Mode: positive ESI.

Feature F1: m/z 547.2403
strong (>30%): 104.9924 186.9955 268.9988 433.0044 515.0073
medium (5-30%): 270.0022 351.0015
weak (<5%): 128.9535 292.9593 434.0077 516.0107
Unassigned. Eluted at 68 s.

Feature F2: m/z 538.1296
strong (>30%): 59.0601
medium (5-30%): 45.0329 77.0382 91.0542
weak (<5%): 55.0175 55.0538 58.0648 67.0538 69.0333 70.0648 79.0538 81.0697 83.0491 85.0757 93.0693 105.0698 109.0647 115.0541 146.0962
Level 4: C21H19F3N7O7+. Eluted at 384 s.
Assigned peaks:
m/z 45.0329 C2H5O+
m/z 59.0601 C2H7N2+
m/z 77.0382 C6H5+
m/z 91.0542 C7H7+

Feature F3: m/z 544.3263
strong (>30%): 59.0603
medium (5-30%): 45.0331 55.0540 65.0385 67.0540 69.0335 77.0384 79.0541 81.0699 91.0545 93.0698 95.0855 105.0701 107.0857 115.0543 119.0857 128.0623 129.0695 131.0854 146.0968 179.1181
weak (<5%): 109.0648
Best formula C30H40F3N5O as [M+H]+; not identified further. Eluted at 598 s.
Assigned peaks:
m/z 45.0331 C2H5O+
m/z 55.0540 C4H7+
m/z 59.0603 C2H7N2+
m/z 65.0385 C5H5+
m/z 67.0540 C5H7+
m/z 69.0335 C4H5O+
m/z 77.0384 C6H5+
m/z 79.0541 C6H7+
m/z 81.0699 C6H9+
m/z 93.0698 C7H9+
m/z 95.0855 C7H11+
m/z 105.0701 C8H9+
m/z 107.0857 C8H11+
m/z 109.0648 C7H9O+
m/z 115.0543 C9H7+
m/z 119.0857 C9H11+
m/z 129.0695 C10H9+
m/z 131.0854 C10H11+
m/z 179.1181 C10H15N2O+

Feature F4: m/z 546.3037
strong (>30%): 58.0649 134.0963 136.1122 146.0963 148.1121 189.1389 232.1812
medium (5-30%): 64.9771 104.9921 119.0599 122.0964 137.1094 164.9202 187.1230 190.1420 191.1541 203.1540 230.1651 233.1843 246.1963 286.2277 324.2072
Formula only (level 4): C29H38F3N5O2, [M+H]+. Eluted at 1315 s.
Assigned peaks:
m/z 58.0649 C3H8N+
m/z 119.0599 C7H7N2+
m/z 122.0964 C8H12N+
m/z 134.0963 C9H12N+
m/z 136.1122 C9H14N+
m/z 137.1094 C5H14FN2O+
m/z 148.1121 C10H14N+
m/z 187.1230 C12H15N2+
m/z 189.1389 C12H17N2+
m/z 191.1541 C12H19N2+
m/z 203.1540 C13H19N2+
m/z 230.1651 C14H20N3+
m/z 246.1963 C15H24N3+
m/z 286.2277 C18H28N3+
m/z 324.2072 C20H26N3O+

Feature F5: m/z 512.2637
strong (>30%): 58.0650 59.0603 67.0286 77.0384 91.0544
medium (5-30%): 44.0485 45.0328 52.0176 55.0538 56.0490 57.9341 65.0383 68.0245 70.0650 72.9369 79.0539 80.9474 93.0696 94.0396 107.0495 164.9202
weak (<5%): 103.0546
C28H33F3N5O+ fits the precursor and fragments; [M+H]+ of C28H32F3N5O. Structure not assigned. Eluted at 215 s.
Assigned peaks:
m/z 45.0328 C2H5O+
m/z 52.0176 C3H2N+
m/z 55.0538 C4H7+
m/z 56.0490 C3H6N+
m/z 58.0650 C3H8N+
m/z 59.0603 C2H7N2+
m/z 65.0383 C5H5+
m/z 67.0286 C3H3N2+
m/z 70.0650 C4H8N+
m/z 77.0384 C6H5+
m/z 79.0539 C6H7+
m/z 91.0544 C7H7+
m/z 93.0696 C7H9+
m/z 94.0396 C4H4N3+
m/z 107.0495 C7H7O+

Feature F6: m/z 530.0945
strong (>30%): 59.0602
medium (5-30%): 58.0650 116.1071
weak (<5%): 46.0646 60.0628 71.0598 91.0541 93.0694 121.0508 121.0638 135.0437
The ion is best explained as C23H16ClF3N7O3+. Eluted at 331 s.
Assigned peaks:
m/z 58.0650 C3H8N+
m/z 59.0602 C2H7N2+

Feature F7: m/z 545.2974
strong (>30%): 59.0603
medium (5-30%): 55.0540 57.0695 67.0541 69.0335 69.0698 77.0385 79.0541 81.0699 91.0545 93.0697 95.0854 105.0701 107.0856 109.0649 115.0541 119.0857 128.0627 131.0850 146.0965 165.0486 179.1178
Ion C23H44F3N4O5S+; neutral C23H43F3N4O5S, RDBE 3; structure open. Eluted at 607 s.
Assigned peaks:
m/z 55.0540 C4H7+
m/z 57.0695 C4H9+
m/z 59.0603 C2H7N2+
m/z 67.0541 C5H7+
m/z 69.0335 C4H5O+
m/z 69.0698 C5H9+
m/z 77.0385 C6H5+
m/z 79.0541 C6H7+
m/z 81.0699 C6H9+
m/z 93.0697 C7H9+
m/z 95.0854 C7H11+
m/z 105.0701 C8H9+
m/z 107.0856 C8H11+
m/z 109.0649 C7H9O+
m/z 115.0541 C9H7+
m/z 119.0857 C9H11+
m/z 131.0850 C10H11+
m/z 179.1178 C10H15N2O+

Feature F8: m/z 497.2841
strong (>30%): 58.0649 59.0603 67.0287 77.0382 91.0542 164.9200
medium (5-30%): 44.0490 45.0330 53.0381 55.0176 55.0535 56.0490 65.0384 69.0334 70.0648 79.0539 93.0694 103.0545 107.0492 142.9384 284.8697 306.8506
C27H35F2N6O+ fits the precursor and fragments; [M+H]+ of C27H34F2N6O. Structure not assigned. Eluted at 64 s.
Assigned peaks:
m/z 44.0490 C2H6N+
m/z 45.0330 C2H5O+
m/z 53.0381 C4H5+
m/z 55.0176 C3H3O+
m/z 55.0535 C4H7+
m/z 56.0490 C3H6N+
m/z 58.0649 C3H8N+
m/z 59.0603 C2H7N2+
m/z 65.0384 C5H5+
m/z 67.0287 C3H3N2+
m/z 69.0334 C4H5O+
m/z 70.0648 C4H8N+
m/z 77.0382 C6H5+
m/z 79.0539 C6H7+
m/z 91.0542 C7H7+
m/z 93.0694 C7H9+
m/z 107.0492 C7H7O+

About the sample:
Species named by the depositors: Water
Study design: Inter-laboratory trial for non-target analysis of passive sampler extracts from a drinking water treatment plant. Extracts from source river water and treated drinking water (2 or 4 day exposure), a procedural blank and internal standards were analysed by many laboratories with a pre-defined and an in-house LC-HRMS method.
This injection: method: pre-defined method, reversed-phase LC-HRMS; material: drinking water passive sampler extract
Keywords: Network
